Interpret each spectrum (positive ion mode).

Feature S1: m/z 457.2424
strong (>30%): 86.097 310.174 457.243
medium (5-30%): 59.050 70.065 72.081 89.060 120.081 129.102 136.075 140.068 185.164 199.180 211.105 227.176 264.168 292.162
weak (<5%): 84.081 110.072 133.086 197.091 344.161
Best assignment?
Likely formula C22H34N4O5 ([M+Na]+, ion C22H34N4NaO5+). Another ion of the same compound would help confirm this. Eluted at 3.3 min.
Peak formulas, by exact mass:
  m/z 59.050 C3H7O+
  m/z 70.065 C4H8N+
  m/z 72.081 C4H10N+
  m/z 84.081 C5H10N+
  m/z 86.097 C5H12N+
  m/z 110.072 C5H8N3+
  m/z 120.081 C8H10N+
  m/z 129.102 C6H13N2O+
  m/z 136.075 C8H10NO+
  m/z 140.068 C5H11NNaO2+
  m/z 185.164 C10H21N2O+
  m/z 197.091 C9H13N2O3+
  m/z 199.180 C11H23N2O+
  m/z 211.105 C8H16N2NaO3+
  m/z 227.176 C12H23N2O2+
  m/z 264.168 C12H23N3NaO2+
  m/z 292.162 C13H23N3NaO3+
  m/z 310.174 C13H25N3NaO4+
  m/z 457.243 C22H34N4NaO5+ precursor

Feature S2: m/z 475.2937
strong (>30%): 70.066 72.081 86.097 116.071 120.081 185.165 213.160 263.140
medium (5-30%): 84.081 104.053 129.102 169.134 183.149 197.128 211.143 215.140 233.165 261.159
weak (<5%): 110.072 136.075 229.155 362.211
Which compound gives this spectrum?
Likely formula C25H38N4O5 ([M+H]+, ion C25H39N4O5+). Eluted at 3.3 min.
Peak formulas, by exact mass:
  m/z 70.066 C4H8N+
  m/z 72.081 C4H10N+
  m/z 84.081 C5H10N+
  m/z 86.097 C5H12N+
  m/z 110.072 C5H8N3+
  m/z 116.071 C5H10NO2+
  m/z 120.081 C8H10N+
  m/z 129.102 C6H13N2O+
  m/z 136.075 C8H10NO+
  m/z 169.134 C9H17N2O+
  m/z 183.149 C10H19N2O+
  m/z 185.165 C10H21N2O+
  m/z 197.128 C10H17N2O2+
  m/z 211.143 C11H19N2O2+
  m/z 213.160 C11H21N2O2+
  m/z 215.140 C10H19N2O3+
  m/z 233.165 C14H21N2O+
  m/z 261.159 C15H21N2O2+
  m/z 263.140 C14H19N2O3+

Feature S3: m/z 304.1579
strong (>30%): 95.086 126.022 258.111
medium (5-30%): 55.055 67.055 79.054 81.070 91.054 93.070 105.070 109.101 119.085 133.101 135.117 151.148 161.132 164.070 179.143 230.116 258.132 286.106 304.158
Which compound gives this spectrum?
Ion formula C14H26NO4S+; adduct and structure open. Eluted at 3.4 min.
Peak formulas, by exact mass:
  m/z 55.055 C4H7+
  m/z 67.055 C5H7+
  m/z 79.054 C6H7+
  m/z 81.070 C6H9+
  m/z 91.054 C7H7+
  m/z 93.070 C7H9+
  m/z 95.086 C7H11+
  m/z 105.070 C8H9+
  m/z 109.101 C8H13+
  m/z 119.085 C9H11+
  m/z 126.022 C2H8NO3S+
  m/z 133.101 C10H13+
  m/z 135.117 C10H15+
  m/z 151.148 C11H19+
  m/z 161.132 C12H17+
  m/z 164.070 C9H10NO2+
  m/z 179.143 C12H19O+
  m/z 304.158 C14H26NO4S+ precursor

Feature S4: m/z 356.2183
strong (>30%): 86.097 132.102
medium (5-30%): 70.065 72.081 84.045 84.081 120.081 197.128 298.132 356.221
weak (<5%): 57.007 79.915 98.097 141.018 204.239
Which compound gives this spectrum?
Ion formula C17H30N3O5+; adduct and structure open. Eluted at 3.4 min.
Peak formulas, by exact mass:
  m/z 70.065 C4H8N+
  m/z 72.081 C4H10N+
  m/z 84.045 C4H6NO+
  m/z 84.081 C5H10N+
  m/z 86.097 C5H12N+
  m/z 98.097 C6H12N+
  m/z 120.081 C8H10N+
  m/z 132.102 C6H14NO2+
  m/z 141.018 C6H5O4+
  m/z 197.128 C10H17N2O2+
  m/z 356.221 C17H30N3O5+ precursor

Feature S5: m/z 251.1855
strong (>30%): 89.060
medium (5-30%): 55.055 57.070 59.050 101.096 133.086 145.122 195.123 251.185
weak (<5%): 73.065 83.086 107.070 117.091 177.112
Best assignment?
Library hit: Tetraethyleneglycol monobutyl ether; C12H26O5; [M+H]+; CCCCOCCOCCOCCOCCO. Eluted at 3.4 min.
Peak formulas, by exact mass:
  m/z 55.055 C4H7+
  m/z 57.070 C4H9+ (piece *CCCC)
  m/z 59.050 C3H7O+
  m/z 73.065 C4H9O+ (piece *OCCCC)
  m/z 83.086 C6H11+
  m/z 89.060 C4H9O2+ (piece *CCOCCO)
  m/z 101.096 C6H13O+ (piece *CCOCCCC)
  m/z 107.070 C4H11O3+ (piece *OCCOCCO)
  m/z 117.091 C6H13O2+ (piece *OCCOCCCC)
  m/z 133.086 C6H13O3+ (piece *CCOCCOCCO)
  m/z 145.122 C8H17O2+ (piece *CCOCCOCCCC)
  m/z 177.112 C8H17O4+ (piece *CCOCCOCCOCCO)
  m/z 195.123 C8H19O5+ (piece *OCCOCCOCCOCCO)
  m/z 251.185 C12H27O5+ precursor

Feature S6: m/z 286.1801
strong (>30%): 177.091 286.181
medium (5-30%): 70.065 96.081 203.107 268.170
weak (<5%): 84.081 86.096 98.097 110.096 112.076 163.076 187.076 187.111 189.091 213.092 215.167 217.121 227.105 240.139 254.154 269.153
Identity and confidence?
Ion formula C18H24NO2+; adduct and structure open. Eluted at 3.5 min.
Peak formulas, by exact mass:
  m/z 70.065 C4H8N+
  m/z 84.081 C5H10N+
  m/z 96.081 C6H10N+
  m/z 110.096 C7H12N+
  m/z 177.091 C11H13O2+
  m/z 189.091 C12H13O2+
  m/z 203.107 C13H15O2+
  m/z 213.092 C14H13O2+
  m/z 240.139 C16H18NO+
  m/z 254.154 C17H20NO+
  m/z 268.170 C18H22NO+
  m/z 269.153 C18H21O2+
  m/z 286.181 C18H24NO2+ precursor

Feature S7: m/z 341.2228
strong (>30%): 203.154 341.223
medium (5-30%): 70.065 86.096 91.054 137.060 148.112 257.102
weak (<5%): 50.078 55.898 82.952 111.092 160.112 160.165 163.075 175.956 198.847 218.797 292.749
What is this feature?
Ion formula C21H29N2O2+; adduct and structure open. Another ion of the same compound would help confirm this. Eluted at 3.6 min.
Peak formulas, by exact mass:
  m/z 70.065 C4H8N+
  m/z 86.096 C5H12N+
  m/z 91.054 C7H7+
  m/z 111.092 C6H11N2+
  m/z 137.060 C8H9O2+
  m/z 148.112 C10H14N+
  m/z 160.112 C11H14N+
  m/z 163.075 C10H11O2+
  m/z 203.154 C13H19N2+
  m/z 341.223 C21H29N2O2+ precursor

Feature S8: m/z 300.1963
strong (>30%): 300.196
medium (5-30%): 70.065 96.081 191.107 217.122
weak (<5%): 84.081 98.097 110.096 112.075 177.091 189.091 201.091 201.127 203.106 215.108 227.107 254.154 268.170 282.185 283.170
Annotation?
Ion formula C19H26NO2+; adduct and structure open. Eluted at 3.6 min.
Peak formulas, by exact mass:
  m/z 70.065 C4H8N+
  m/z 84.081 C5H10N+
  m/z 96.081 C6H10N+
  m/z 110.096 C7H12N+
  m/z 177.091 C11H13O2+
  m/z 191.107 C12H15O2+
  m/z 201.091 C13H13O2+
  m/z 201.127 C14H17O+
  m/z 203.106 C13H15O2+
  m/z 217.122 C14H17O2+
  m/z 227.107 C15H15O2+
  m/z 254.154 C17H20NO+
  m/z 268.170 C18H22NO+
  m/z 282.185 C19H24NO+
  m/z 283.170 C19H23O2+
  m/z 300.196 C19H26NO2+ precursor

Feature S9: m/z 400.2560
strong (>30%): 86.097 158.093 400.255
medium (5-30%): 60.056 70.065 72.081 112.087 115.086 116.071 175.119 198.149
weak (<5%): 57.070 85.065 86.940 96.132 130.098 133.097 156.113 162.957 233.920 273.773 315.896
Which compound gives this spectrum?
Likely formula C18H33N5O5 ([M+H]+, ion C18H34N5O5+). Eluted at 3.6 min.
Peak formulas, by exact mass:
  m/z 70.065 C4H8N+
  m/z 72.081 C4H10N+
  m/z 85.065 C5H9O+
  m/z 86.097 C5H12N+
  m/z 112.087 C5H10N3+
  m/z 115.086 C5H11N2O+
  m/z 116.071 C5H10NO2+
  m/z 133.097 C5H13N2O2+
  m/z 158.093 C6H12N3O2+
  m/z 175.119 C6H15N4O2+
  m/z 198.149 C11H20NO2+
  m/z 400.255 C18H34N5O5+ precursor

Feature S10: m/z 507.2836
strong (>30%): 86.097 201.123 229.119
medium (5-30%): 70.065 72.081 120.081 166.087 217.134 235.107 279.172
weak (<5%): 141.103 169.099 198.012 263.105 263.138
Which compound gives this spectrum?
Likely formula C25H38N4O7 ([M+H]+, ion C25H39N4O7+). Class: Polypeptides. Eluted at 3.7 min.
Peak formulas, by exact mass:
  m/z 70.065 C4H8N+
  m/z 72.081 C4H10N+
  m/z 86.097 C5H12N+
  m/z 120.081 C8H10N+
  m/z 166.087 C9H12NO2+
  m/z 201.123 C9H17N2O3+
  m/z 217.134 C13H17N2O+
  m/z 229.119 C10H17N2O4+
  m/z 235.107 C12H15N2O3+
  m/z 263.138 C14H19N2O3+
  m/z 279.172 C15H23N2O3+

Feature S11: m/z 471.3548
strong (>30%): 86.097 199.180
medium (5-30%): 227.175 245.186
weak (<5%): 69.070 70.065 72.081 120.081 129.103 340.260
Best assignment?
Ion formula C24H47N4O5+; adduct and structure open. Eluted at 3.7 min.
Peak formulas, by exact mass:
  m/z 86.097 C5H12N+
  m/z 120.081 C8H10N+
  m/z 199.180 C11H23N2O+
  m/z 227.175 C12H23N2O2+
  m/z 245.186 C12H25N2O3+

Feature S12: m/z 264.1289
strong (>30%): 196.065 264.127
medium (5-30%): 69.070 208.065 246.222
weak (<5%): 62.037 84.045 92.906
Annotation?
Likely formula C12H17N5S ([M+H]+, ion C12H18N5S+). Class: Imidazopyrimidines. Eluted at 3.7 min.
Peak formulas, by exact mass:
  m/z 69.070 C5H9+
  m/z 196.065 C7H10N5S+
  m/z 208.065 C8H10N5S+
  m/z 264.127 C12H18N5S+ precursor
Structure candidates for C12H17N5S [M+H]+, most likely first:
  CSc1nc(NCC=C(C)C)c2ncn(C)c2n1 (0.50)
  CSc1nc(NCC=C(C)C)c2c(ncn2C)n1 (0.09)
  CSc1nc(NCC=C(C)C)c2n[nH]c(C)c2n1 (0.03)
  something else (0.38)

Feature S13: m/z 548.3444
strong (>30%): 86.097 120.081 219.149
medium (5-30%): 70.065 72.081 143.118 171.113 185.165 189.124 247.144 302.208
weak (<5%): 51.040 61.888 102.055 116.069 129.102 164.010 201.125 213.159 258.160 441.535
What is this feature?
Likely formula C28H45N5O6 ([M+H]+, ion C28H46N5O6+). Eluted at 3.7 min.
Peak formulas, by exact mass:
  m/z 70.065 C4H8N+
  m/z 72.081 C4H10N+
  m/z 86.097 C5H12N+
  m/z 120.081 C8H10N+
  m/z 143.118 C7H15N2O+
  m/z 171.113 C8H15N2O2+
  m/z 185.165 C10H21N2O+
  m/z 189.124 C8H17N2O3+
  m/z 219.149 C13H19N2O+
  m/z 247.144 C14H19N2O2+
  m/z 258.160 C15H20N3O+
  m/z 302.208 C14H28N3O4+

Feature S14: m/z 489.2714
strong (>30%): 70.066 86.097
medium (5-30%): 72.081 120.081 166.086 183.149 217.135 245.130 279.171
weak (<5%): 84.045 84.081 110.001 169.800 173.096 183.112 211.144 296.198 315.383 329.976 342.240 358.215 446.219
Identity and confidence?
Ion formula C25H37N4O6+; adduct and structure open. Another ion of the same compound would help confirm this. Eluted at 3.7 min.
Peak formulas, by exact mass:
  m/z 70.066 C4H8N+
  m/z 72.081 C4H10N+
  m/z 86.097 C5H12N+
  m/z 120.081 C8H10N+
  m/z 166.086 C9H12NO2+
  m/z 183.149 C10H19N2O+
  m/z 211.144 C11H19N2O2+
  m/z 279.171 C15H23N2O3+

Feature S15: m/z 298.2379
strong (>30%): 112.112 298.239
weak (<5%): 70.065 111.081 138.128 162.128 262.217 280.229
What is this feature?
Likely formula C17H31NO3 ([M+H]+, ion C17H32NO3+). Eluted at 3.8 min.
Peak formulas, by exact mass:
  m/z 112.112 C7H14N+
  m/z 138.128 C9H16N+
  m/z 298.239 C17H32NO3+ precursor

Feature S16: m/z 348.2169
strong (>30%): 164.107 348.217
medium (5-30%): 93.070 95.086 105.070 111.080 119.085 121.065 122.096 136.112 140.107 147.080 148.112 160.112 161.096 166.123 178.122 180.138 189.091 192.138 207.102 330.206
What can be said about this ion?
Ion formula C20H30NO4+; adduct and structure open. Eluted at 3.8 min.
Peak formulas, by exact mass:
  m/z 93.070 C7H9+
  m/z 95.086 C7H11+
  m/z 105.070 C8H9+
  m/z 111.080 C7H11O+
  m/z 119.085 C9H11+
  m/z 121.065 C8H9O+
  m/z 122.096 C8H12N+
  m/z 136.112 C9H14N+
  m/z 140.107 C8H14NO+
  m/z 147.080 C10H11O+
  m/z 148.112 C10H14N+
  m/z 160.112 C11H14N+
  m/z 161.096 C11H13O+
  m/z 164.107 C10H14NO+
  m/z 166.123 C10H16NO+
  m/z 178.122 C11H16NO+
  m/z 180.138 C11H18NO+
  m/z 189.091 C12H13O2+
  m/z 192.138 C12H18NO+
  m/z 207.102 C12H15O3+
  m/z 330.206 C20H28NO3+
  m/z 348.217 C20H30NO4+ precursor

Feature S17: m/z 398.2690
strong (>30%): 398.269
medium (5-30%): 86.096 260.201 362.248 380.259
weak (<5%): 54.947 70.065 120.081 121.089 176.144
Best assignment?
Ion formula C25H36NO3+; adduct and structure open. Eluted at 3.9 min.
Peak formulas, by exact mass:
  m/z 70.065 C4H8N+
  m/z 86.096 C5H12N+
  m/z 120.081 C8H10N+
  m/z 176.144 C12H18N+
  m/z 260.201 C17H26NO+
  m/z 362.248 C25H32NO+
  m/z 380.259 C25H34NO2+
  m/z 398.269 C25H36NO3+ precursor

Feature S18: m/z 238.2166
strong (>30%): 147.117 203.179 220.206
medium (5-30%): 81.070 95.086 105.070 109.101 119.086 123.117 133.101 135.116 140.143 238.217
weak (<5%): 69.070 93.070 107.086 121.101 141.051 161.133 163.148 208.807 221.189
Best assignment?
Ion formula C15H28NO+; adduct and structure open. Eluted at 3.9 min.
Peak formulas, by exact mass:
  m/z 81.070 C6H9+
  m/z 95.086 C7H11+
  m/z 105.070 C8H9+
  m/z 107.086 C8H11+
  m/z 109.101 C8H13+
  m/z 119.086 C9H11+
  m/z 121.101 C9H13+
  m/z 123.117 C9H15+
  m/z 135.116 C10H15+
  m/z 140.143 C9H18N+
  m/z 203.179 C15H23+
  m/z 220.206 C15H26N+
  m/z 238.217 C15H28NO+ precursor

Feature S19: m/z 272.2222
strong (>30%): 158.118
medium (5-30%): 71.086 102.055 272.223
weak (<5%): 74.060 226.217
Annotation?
Likely formula C15H29NO3 ([M+H]+, ion C15H30NO3+). Eluted at 4.0 min.
Peak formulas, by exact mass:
  m/z 71.086 C5H11+
  m/z 74.060 C3H8NO+
  m/z 102.055 C4H8NO2+
  m/z 158.118 C8H16NO2+
  m/z 272.223 C15H30NO3+ precursor

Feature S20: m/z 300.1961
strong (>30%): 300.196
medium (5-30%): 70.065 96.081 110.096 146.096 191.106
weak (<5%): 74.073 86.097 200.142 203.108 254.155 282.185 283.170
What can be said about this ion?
Ion formula C19H26NO2+; adduct and structure open. Eluted at 4.0 min.
Peak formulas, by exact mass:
  m/z 70.065 C4H8N+
  m/z 86.097 C5H12N+
  m/z 96.081 C6H10N+
  m/z 110.096 C7H12N+
  m/z 146.096 C10H12N+
  m/z 191.106 C12H15O2+
  m/z 203.108 C13H15O2+
  m/z 282.185 C19H24NO+
  m/z 283.170 C19H23O2+
  m/z 300.196 C19H26NO2+ precursor

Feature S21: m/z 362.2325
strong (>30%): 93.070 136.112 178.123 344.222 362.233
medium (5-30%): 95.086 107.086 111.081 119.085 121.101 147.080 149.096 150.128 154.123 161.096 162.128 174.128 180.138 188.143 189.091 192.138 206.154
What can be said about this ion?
Likely formula C21H31NO4 ([M+H]+, ion C21H32NO4+). Eluted at 4.1 min.
Peak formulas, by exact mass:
  m/z 93.070 C7H9+
  m/z 95.086 C7H11+
  m/z 107.086 C8H11+
  m/z 111.081 C7H11O+
  m/z 119.085 C9H11+
  m/z 121.101 C9H13+
  m/z 136.112 C9H14N+
  m/z 147.080 C10H11O+
  m/z 149.096 C10H13O+
  m/z 150.128 C10H16N+
  m/z 154.123 C9H16NO+
  m/z 161.096 C11H13O+
  m/z 162.128 C11H16N+
  m/z 174.128 C12H16N+
  m/z 178.123 C11H16NO+
  m/z 180.138 C11H18NO+
  m/z 188.143 C13H18N+
  m/z 189.091 C12H13O2+
  m/z 192.138 C12H18NO+
  m/z 206.154 C13H20NO+
  m/z 344.222 C21H30NO3+
  m/z 362.233 C21H32NO4+ precursor

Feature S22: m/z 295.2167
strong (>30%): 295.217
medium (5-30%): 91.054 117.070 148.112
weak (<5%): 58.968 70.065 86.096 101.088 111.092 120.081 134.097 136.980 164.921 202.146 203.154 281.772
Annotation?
Ion formula C20H27N2+; adduct and structure open. Eluted at 4.1 min.
Peak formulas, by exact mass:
  m/z 70.065 C4H8N+
  m/z 86.096 C5H12N+
  m/z 91.054 C7H7+
  m/z 111.092 C6H11N2+
  m/z 117.070 C9H9+
  m/z 120.081 C8H10N+
  m/z 134.097 C9H12N+
  m/z 148.112 C10H14N+
  m/z 202.146 C13H18N2+•
  m/z 203.154 C13H19N2+
  m/z 295.217 C20H27N2+ precursor

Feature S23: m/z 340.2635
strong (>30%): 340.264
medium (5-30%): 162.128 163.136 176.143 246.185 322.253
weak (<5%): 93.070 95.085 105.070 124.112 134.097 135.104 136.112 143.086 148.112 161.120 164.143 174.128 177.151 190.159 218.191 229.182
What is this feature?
Likely formula C23H33NO ([M+H]+, ion C23H34NO+). Eluted at 4.2 min.
Peak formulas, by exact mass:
  m/z 93.070 C7H9+
  m/z 95.085 C7H11+
  m/z 105.070 C8H9+
  m/z 124.112 C8H14N+
  m/z 134.097 C9H12N+
  m/z 136.112 C9H14N+
  m/z 143.086 C11H11+
  m/z 148.112 C10H14N+
  m/z 161.120 C11H15N+•
  m/z 162.128 C11H16N+
  m/z 163.136 C11H17N+•
  m/z 164.143 C11H18N+
  m/z 174.128 C12H16N+
  m/z 176.143 C12H18N+
  m/z 190.159 C13H20N+
  m/z 218.191 C15H24N+
  m/z 246.185 C16H24NO+
  m/z 322.253 C23H32N+
  m/z 340.264 C23H34NO+ precursor

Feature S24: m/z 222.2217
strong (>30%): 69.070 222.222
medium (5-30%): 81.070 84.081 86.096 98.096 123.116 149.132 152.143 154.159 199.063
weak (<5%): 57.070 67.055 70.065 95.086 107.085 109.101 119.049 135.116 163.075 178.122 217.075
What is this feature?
Likely formula C15H27N ([M+H]+, ion C15H28N+). Eluted at 4.2 min.
Peak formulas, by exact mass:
  m/z 67.055 C5H7+
  m/z 69.070 C5H9+
  m/z 70.065 C4H8N+
  m/z 81.070 C6H9+
  m/z 84.081 C5H10N+
  m/z 86.096 C5H12N+
  m/z 98.096 C6H12N+
  m/z 107.085 C8H11+
  m/z 109.101 C8H13+
  m/z 123.116 C9H15+
  m/z 135.116 C10H15+
  m/z 149.132 C11H17+
  m/z 152.143 C10H18N+
  m/z 154.159 C10H20N+
  m/z 222.222 C15H28N+ precursor
Structure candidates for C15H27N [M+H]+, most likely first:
  3-methyl-N,N-bis(3-methylbut-2-enyl)but-2-en-1-amine, CC(C)=CCN(CC=C(C)C)CC=C(C)C (0.34)
  something else (0.66)

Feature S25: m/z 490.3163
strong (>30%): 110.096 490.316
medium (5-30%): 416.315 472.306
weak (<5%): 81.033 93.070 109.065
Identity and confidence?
Ion formula C28H44NO6+; adduct and structure open. Eluted at 4.2 min.
Peak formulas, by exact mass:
  m/z 110.096 C7H12N+
  m/z 416.315 C26H42NO3+
  m/z 472.306 C28H42NO5+
  m/z 490.316 C28H44NO6+ precursor

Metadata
Source given for the study: environmental samples
Mass spectrometer: Q Exactive
Method: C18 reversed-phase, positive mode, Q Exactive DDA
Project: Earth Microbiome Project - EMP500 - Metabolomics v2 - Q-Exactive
